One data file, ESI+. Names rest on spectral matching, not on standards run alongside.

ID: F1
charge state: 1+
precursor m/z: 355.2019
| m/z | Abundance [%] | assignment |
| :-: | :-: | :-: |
| 110.0956 | 16 | C7H12N+ |
| 117.0680 | 18 |  |
| 124.1108 | 14 | C8H14N+ |
| 130.0647 | 12 | C9H8N+ indolylmethyl (quinolinium) |
| 134.0954 | 11 | C9H12N+ |
| 143.0726 | 16 |  |
| 144.0796 | 100 | C10H10N+ |
| 145.0831 | 15 |  |
| 152.1059 | 15 | C9H14NO+ |
| 180.0805 | 15 | C13H10N+ |
| 193.0892 | 16 |  |
| 194.0954 | 13 | C14H12N+ |
| 204.0801 | 22 |  |
| 205.0873 | 22 | C12H13O3+ |
| 206.0951 | 26 | C15H12N+ |
| 207.1027 | 15 | C12H15O3+ |
| 208.1105 | 22 | C15H14N+ |
| 218.0951 | 18 |  |
| 219.1022 | 22 | C13H15O3+ |
| 220.1102 | 28 | C16H14N+ |
| 221.1160 | 13 |  |
| 222.1255 | 15 |  |
| 234.1262 | 18 | C17H16N+ |
| 238.0870 | 12 | C15H12NO2+ |
| 251.0936 | 17 |  |
| 252.1007 | 19 | C16H14NO2+ |
| 253.1074 | 11 |  |
| 264.1016 | 57 |  |
| 265.1082 | 45 |  |
| 266.1161 | 40 | C17H16NO2+ (loss of C4H11NO) |
| 267.1227 | 19 |  |
| 278.1172 | 29 | C18H16NO2+ (loss of C3H11NO) |
| 279.1230 | 23 |  |
| 280.1320 | 36 | C18H18NO2+ (loss of C3H9NO) |
| 292.1306 | 15 | C19H18NO2+ (loss of C2H9NO) |
| 294.1476 | 14 | C19H20NO2+ (loss of C2H7NO) |
//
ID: Level 2: Vincamine | C21H26N2O3 | [M+H]+ | CCC12CCCN3CCc4c(n(c5ccccc45)C(O)(C(=O)OC)C1)C32. Compound class: Eburnan-type alkaloids.

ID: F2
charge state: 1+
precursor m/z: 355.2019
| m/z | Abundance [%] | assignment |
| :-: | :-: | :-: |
| 103.0535 | 13 | C8H7+ |
| 115.0535 | 37 | C9H7+ |
| 117.0649 | 28 | C4H9N2O2+ |
| 127.0533 | 21 | C10H7+ |
| 128.0554 | 21 |  |
| 130.0645 | 23 | C9H8N+ indolylmethyl (quinolinium) |
| 143.0721 | 44 |  |
| 144.0795 | 55 | C10H10N+ |
| 165.0685 | 16 | C13H9+ |
| 167.0725 | 30 |  |
| 168.0787 | 20 |  |
| 178.0728 | 17 |  |
| 179.0761 | 15 |  |
| 180.0800 | 41 | C13H10N+ |
| 181.0853 | 16 |  |
| 191.0732 | 37 |  |
| 192.0796 | 41 | C14H10N+ |
| 193.0873 | 46 | C11H13O3+ |
| 194.0941 | 27 |  |
| 204.0801 | 100 |  |
| 205.0865 | 61 | C12H13O3+ |
| 206.0947 | 52 | C15H12N+ |
| 207.1007 | 22 |  |
| 208.1087 | 15 |  |
| 217.0874 | 34 | C13H13O3+ |
| 218.0950 | 51 |  |
| 219.1000 | 28 | C13H15O3+ |
| 220.1090 | 22 |  |
| 238.0855 | 23 | C15H12NO2+ |
| 250.0850 | 17 |  |
| 251.0934 | 37 |  |
| 252.0990 | 20 | C16H14NO2+ |
| 264.1012 | 56 |  |
| 265.1054 | 18 |  |
| 266.1154 | 15 | C17H16NO2+ (loss of C4H11NO) |
| 278.1163 | 15 | C18H16NO2+ (loss of C3H11NO) |
//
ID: [M+H]+ of Vincamine (C21H26N2O3); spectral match. CCC12CCCN3CCc4c(n(c5ccccc45)C(O)(C(=O)OC)C1)C32 A positional isomer or stereoisomer could give the same spectrum. Class: Eburnan-type alkaloids.

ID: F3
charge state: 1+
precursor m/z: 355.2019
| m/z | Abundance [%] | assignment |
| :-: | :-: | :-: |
| 110.0956 | 5 | C7H12N+ |
| 144.0798 | 66 | C10H10N+ |
| 145.0833 | 10 |  |
| 152.1062 | 21 | C9H14NO+ |
| 194.1148 | 6 |  |
| 208.1109 | 5 | C15H14N+ |
| 212.1278 | 25 | C11H18NO3+ |
| 222.1264 | 7 | C16H16N+ |
| 224.1388 | 6 |  |
| 234.1268 | 8 | C17H16N+ |
| 236.1410 | 5 |  |
| 248.1403 | 7 |  |
| 249.1449 | 5 |  |
| 250.1559 | 7 |  |
| 265.1091 | 11 |  |
| 266.1192 | 10 | C17H16NO2+ (loss of C4H11NO) |
| 267.1246 | 12 |  |
| 268.1325 | 22 | C17H18NO2+ (loss of C4H9NO) |
| 277.1675 | 7 |  |
| 279.1255 | 10 |  |
| 280.1323 | 73 | C18H18NO2+ (loss of C3H9NO) |
| 281.1363 | 20 |  |
| 282.1451 | 6 |  |
| 292.1316 | 6 | C19H18NO2+ (loss of C2H9NO) |
| 293.1386 | 6 |  |
| 294.1478 | 77 | C19H20NO2+ (loss of C2H7NO) |
| 295.1645 | 24 |  |
| 307.1454 | 8 | C19H19N2O2+ (loss of C2H8O) |
| 308.1613 | 48 | C20H22NO2+ (loss of CH5NO) |
| 309.1649 | 17 |  |
| 310.1747 | 5 |  |
| 337.1903 | 100 | C21H25N2O2+ (loss of H2O) |
| 337.3535 | 6 |  |
| 338.1940 | 37 |  |
| 339.1960 | 6 |  |
| 355.2014 | 16 | C21H27N2O3+ (precursor) |
//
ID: Vincamine, C21H26N2O3, [M+H]+, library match (level 2). SMILES CCC12CCCN3CCc4c(n(c5ccccc45)C(O)(C(=O)OC)C1)C32. Class: Alkaloids and derivatives > Eburnan-type alkaloids.

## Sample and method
Study design: A spectral library of 172 monoterpene indole alkaloid reference compounds was recorded by LC-MS/MS from eight natural product laboratories. Each run is a single pure standard; the library was validated by dereplicating a Catharanthus roseus leaf extract.
This injection: method: Agilent 6530 ESI-Q-TOF positive mode, C18, MS/MS 30/50/70 eV; extract: methanol; run type: standard; material: standard: Vincamine
Data set: MetaboLights MTBLS142 - GNPS Collected tandem mass spectrometry data on monoterpene indole alkaloids from natural product chemistry research
Keywords: GNPS Metabolomics MetaboLights
